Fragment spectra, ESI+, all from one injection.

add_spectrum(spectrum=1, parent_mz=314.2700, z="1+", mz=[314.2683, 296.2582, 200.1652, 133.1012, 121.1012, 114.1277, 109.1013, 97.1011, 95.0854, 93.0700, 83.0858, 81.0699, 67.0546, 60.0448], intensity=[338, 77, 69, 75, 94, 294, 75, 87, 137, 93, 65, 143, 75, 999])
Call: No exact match. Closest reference: 3-hydroxyhexadecanoyl glycine, CCCCCCCCCCCCCC(O)CC(=O)NCC(=O)O ([M+H]+ 330.2639), shifted by -15.9949 (-O). Likely C18H35NO3, observed as [M+H]+. The scaffold is a hypothesis. Retention time: 4.5 min.
Peak assignments: 60.0448 C2H6NO+ | 67.0546 C5H7+ | 81.0699 C6H9+ | 83.0858 C6H11+ | 93.0700 C7H9+ | 95.0854 C7H11+ | 97.1011 C7H13+ | 109.1013 C8H13+ | 121.1012 C9H13+ | 296.2582 C18H34NO2+ loss of H2O | 314.2683 C18H36NO3+ precursor

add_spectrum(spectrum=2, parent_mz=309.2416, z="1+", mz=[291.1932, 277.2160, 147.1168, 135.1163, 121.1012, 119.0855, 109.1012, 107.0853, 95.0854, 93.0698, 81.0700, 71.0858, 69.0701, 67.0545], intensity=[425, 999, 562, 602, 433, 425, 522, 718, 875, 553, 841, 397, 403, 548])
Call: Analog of FA 18:3;O; mass difference +14.0157, +CH2. Ion C19H33O3+, neutral C19H32O3. The formula is firmer than the structure. Retention time: 5.1 min.
Peak assignments: 67.0545 C5H7+ | 69.0701 C5H9+ | 71.0858 C5H11+ | 81.0700 C6H9+ | 93.0698 C7H9+ | 95.0854 C7H11+ | 107.0853 C8H11+ | 109.1012 C8H13+ | 119.0855 C9H11+ | 121.1012 C9H13+ | 135.1163 C10H15+ | 147.1168 C11H15+ | 277.2160 C18H29O2+ loss of CH4O

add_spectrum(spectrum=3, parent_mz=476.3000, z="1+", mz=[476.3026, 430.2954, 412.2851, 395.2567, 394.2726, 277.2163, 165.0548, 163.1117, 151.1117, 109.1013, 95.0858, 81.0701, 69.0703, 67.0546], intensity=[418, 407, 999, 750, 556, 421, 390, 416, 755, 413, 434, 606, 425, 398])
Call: Likely formula C27H41NO6 ([M+H]+, ion C27H42NO6+). Retention time: 4.2 min.
Peak assignments: 67.0546 C5H7+ | 69.0703 C5H9+ | 81.0701 C6H9+ | 95.0858 C7H11+ | 109.1013 C8H13+ | 151.1117 C10H15O+ | 163.1117 C11H15O+ | 165.0548 C9H9O3+ | 277.2163 C18H29O2+ | 394.2726 C26H36NO2+ loss of CH6O4 | 395.2567 C26H35O3+ loss of CH7NO3 | 412.2851 C26H38NO3+ loss of CH2O2 + H2O | 430.2954 C26H40NO4+ loss of CH2O2 | 476.3026 C27H42NO6+ precursor

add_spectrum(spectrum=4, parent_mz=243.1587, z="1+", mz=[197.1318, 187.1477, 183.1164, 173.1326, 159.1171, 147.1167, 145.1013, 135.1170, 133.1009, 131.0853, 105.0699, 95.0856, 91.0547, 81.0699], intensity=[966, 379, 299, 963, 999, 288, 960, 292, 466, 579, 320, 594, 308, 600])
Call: The ion is C13H23O4+. Retention time: 5.0 min.
Peak assignments: 81.0699 C6H9+ | 91.0547 C7H7+ | 95.0856 C7H11+ | 105.0699 C8H9+ | 131.0853 C10H11+ | 133.1009 C10H13+ | 135.1170 C10H15+ | 145.1013 C11H13+ loss of C2H10O4 | 147.1167 C11H15+ loss of C2H8O4 | 159.1171 C12H15+ loss of CH8O4

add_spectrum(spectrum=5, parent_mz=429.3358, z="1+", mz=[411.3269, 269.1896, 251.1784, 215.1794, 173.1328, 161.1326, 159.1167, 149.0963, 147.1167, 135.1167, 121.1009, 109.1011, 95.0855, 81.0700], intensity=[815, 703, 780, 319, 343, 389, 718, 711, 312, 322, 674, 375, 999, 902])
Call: The ion is C28H45O3+. Retention time: 5.6 min.
Peak assignments: 81.0700 C6H9+ | 95.0855 C7H11+ | 109.1011 C8H13+ | 121.1009 C9H13+ | 135.1167 C10H15+ | 147.1167 C11H15+ | 149.0963 C10H13O+ | 159.1167 C12H15+ | 161.1326 C12H17+ | 173.1328 C13H17+ | 215.1794 C16H23+ | 269.1896 C19H25O+ | 411.3269 C28H43O2+ loss of H2O

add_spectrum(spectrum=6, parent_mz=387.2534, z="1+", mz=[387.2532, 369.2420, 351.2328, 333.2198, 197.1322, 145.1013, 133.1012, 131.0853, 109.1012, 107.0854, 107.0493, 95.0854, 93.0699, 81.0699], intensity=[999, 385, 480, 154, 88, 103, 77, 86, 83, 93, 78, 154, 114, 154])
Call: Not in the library, but it fragments like Carda-5,20(22)-dienolide, 3,14-dihydroxy-, (3beta,9xi)- (CC12CCC(O)CC1=CCC1C2CCC2(C)C(C3=CC(=O)OC3)CCC12O) offset by +14.0157 = +CH2. That gives C24H34O4 ([M+H]+). Treat the relationship as a lead only. Retention time: 4.5 min.
Peak assignments: 81.0699 C6H9+ | 93.0699 C7H9+ | 95.0854 C7H11+ | 107.0854 C8H11+ | 109.1012 C8H13+ | 131.0853 C10H11+ | 133.1012 C10H13+ | 145.1013 C11H13+ | 333.2198 C24H29O+ loss of 3 H2O | 351.2328 C24H31O2+ loss of 2 H2O | 369.2420 C24H33O3+ loss of H2O | 387.2532 C24H35O4+ precursor

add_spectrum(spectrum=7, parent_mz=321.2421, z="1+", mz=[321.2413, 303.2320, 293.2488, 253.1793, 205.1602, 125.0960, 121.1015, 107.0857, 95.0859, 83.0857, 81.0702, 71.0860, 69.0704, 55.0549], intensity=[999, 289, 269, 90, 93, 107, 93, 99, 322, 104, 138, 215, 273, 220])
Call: The ion is C20H33O3+. Retention time: 6.2 min.
Peak assignments: 55.0549 C4H7+ | 69.0704 C5H9+ | 71.0860 C5H11+ | 81.0702 C6H9+ | 83.0857 C6H11+ | 95.0859 C7H11+ | 107.0857 C8H11+ | 121.1015 C9H13+ | 125.0960 C8H13O+ | 253.1793 C15H25O3+ loss of C5H8 | 293.2488 C19H33O2+ loss of CO | 303.2320 C20H31O2+ loss of H2O | 321.2413 C20H33O3+ precursor

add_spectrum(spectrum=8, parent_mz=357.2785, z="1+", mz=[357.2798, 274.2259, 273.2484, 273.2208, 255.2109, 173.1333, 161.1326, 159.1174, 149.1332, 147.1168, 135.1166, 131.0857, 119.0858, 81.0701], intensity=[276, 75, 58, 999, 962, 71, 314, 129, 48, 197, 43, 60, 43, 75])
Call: The ion is C24H37O2+. Likely class: Steroids and steroid derivatives. Retention time: 6.8 min.
Peak assignments: 81.0701 C6H9+ | 119.0858 C9H11+ | 131.0857 C10H11+ | 135.1166 C10H15+ | 147.1168 C11H15+ | 149.1332 C11H17+ | 159.1174 C12H15+ | 161.1326 C12H17+ | 173.1333 C13H17+ | 255.2109 C19H27+ | 273.2208 C19H29O+ loss of C5H8O | 357.2798 C24H37O2+ precursor

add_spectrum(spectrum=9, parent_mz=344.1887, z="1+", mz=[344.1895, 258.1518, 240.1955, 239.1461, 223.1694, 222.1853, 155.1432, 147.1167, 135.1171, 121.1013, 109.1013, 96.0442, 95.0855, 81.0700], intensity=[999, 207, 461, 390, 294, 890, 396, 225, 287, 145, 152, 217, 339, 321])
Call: Likely formula C17H29NO4S ([M+H]+, ion C17H30NO4S+). Likely class: Carboxylic acids and derivatives. Retention time: 4.8 min.
Peak assignments: 81.0700 C6H9+ | 95.0855 C7H11+ | 96.0442 C5H6NO+ | 109.1013 C8H13+ | 121.1013 C9H13+ | 135.1171 C10H15+ | 147.1167 C11H15+ | 155.1432 C10H19O+ | 222.1853 C14H24NO+ | 223.1694 C14H23O2+ | 239.1461 C14H23OS+ | 240.1955 C14H26NO2+ | 258.1518 C13H24NO2S+ loss of C4H6O2 | 344.1895 C17H30NO4S+ precursor

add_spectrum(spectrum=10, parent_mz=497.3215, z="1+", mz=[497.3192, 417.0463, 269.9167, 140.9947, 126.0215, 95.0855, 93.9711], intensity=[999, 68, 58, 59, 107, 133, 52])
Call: No confident match or formula. Retention time: 5.7 min.

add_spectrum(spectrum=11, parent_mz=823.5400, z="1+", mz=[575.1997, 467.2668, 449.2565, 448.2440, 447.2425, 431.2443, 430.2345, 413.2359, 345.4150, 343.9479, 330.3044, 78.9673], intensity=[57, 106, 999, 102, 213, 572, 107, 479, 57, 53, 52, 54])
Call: Not annotated. Retention time: 5.8 min.

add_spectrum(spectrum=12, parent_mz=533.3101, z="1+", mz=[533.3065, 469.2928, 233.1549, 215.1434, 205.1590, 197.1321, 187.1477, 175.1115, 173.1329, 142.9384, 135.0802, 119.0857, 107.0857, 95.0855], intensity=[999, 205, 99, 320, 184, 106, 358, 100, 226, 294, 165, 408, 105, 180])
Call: Not annotated. Retention time: 4.4 min.

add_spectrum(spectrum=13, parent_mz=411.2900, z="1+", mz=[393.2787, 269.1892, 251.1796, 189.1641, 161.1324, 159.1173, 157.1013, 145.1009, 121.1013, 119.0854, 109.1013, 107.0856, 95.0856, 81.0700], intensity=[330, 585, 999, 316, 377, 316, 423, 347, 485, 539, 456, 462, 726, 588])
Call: The ion is C27H39O3+. Retention time: 5.2 min.
Peak assignments: 81.0700 C6H9+ | 95.0856 C7H11+ | 107.0856 C8H11+ | 109.1013 C8H13+ | 119.0854 C9H11+ | 121.1013 C9H13+ | 145.1009 C11H13+ | 157.1013 C12H13+ | 159.1173 C12H15+ | 161.1324 C12H17+ | 189.1641 C14H21+ | 251.1796 C19H23+ | 269.1892 C19H25O+ | 393.2787 C27H37O2+ loss of H2O

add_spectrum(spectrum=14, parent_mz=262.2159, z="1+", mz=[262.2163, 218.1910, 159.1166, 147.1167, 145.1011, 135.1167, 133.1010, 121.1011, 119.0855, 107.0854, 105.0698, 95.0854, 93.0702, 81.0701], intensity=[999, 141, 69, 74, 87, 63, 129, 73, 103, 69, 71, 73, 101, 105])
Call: Ion formula probably C17H28NO+. Retention time: 4.3 min.
Peak assignments: 81.0701 C6H9+ | 93.0702 C7H9+ | 95.0854 C7H11+ | 105.0698 C8H9+ | 107.0854 C8H11+ | 119.0855 C9H11+ | 121.1011 C9H13+ | 133.1010 C10H13+ | 135.1167 C10H15+ | 145.1011 C11H13+ | 147.1167 C11H15+ | 159.1166 C12H15+ | 218.1910 C15H24N+ loss of C2H4O | 262.2163 C17H28NO+ precursor

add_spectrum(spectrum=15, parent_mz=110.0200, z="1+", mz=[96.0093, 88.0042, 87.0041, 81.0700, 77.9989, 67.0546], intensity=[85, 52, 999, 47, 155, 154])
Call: Unassigned. Retention time: 6.1 min.

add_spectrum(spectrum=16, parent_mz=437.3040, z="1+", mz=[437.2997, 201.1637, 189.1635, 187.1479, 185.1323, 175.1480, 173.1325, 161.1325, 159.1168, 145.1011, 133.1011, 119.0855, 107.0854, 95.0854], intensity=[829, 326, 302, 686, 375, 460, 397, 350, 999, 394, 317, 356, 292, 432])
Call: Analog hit: Dysolenticin B | CC(C)=CC1C=C(C2CCC3(C)C4=CCC5C(C)(C)C(=O)CCC5(C)C4CCC23C)C(=O)O1 | [M+H]+ | delta -14.0157 | -CH2. Likely C29H40O3, observed as [M+H]+. Treat the relationship as a lead only. Retention time: 4.9 min.
Peak assignments: 107.0854 C8H11+ | 119.0855 C9H11+ | 133.1011 C10H13+ | 145.1011 C11H13+ | 159.1168 C12H15+ | 161.1325 C12H17+ | 173.1325 C13H17+ | 175.1480 C13H19+ | 185.1323 C14H17+ | 187.1479 C14H19+ | 189.1635 C14H21+ | 201.1637 C15H21+

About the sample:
Organism or sample type: Mus musculus
MS platform: Q Exactive
Study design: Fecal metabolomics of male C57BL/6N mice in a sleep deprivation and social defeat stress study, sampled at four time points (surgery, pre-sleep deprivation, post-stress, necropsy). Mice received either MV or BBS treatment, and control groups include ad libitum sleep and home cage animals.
Sample: material: stool; time: post stress; method: C18 reverse phase, positive mode, Q Exactive; extract: methanol-water (1:1); latitude and longitude as deposited: 42.06 N, 87.67 W; sleep: ad libitum; strain: C57BL/6N; treatment: MV
Project: ONR Primary - Stool
Keywords: sleep, GNPS, ONR, Stool, Metabolomics
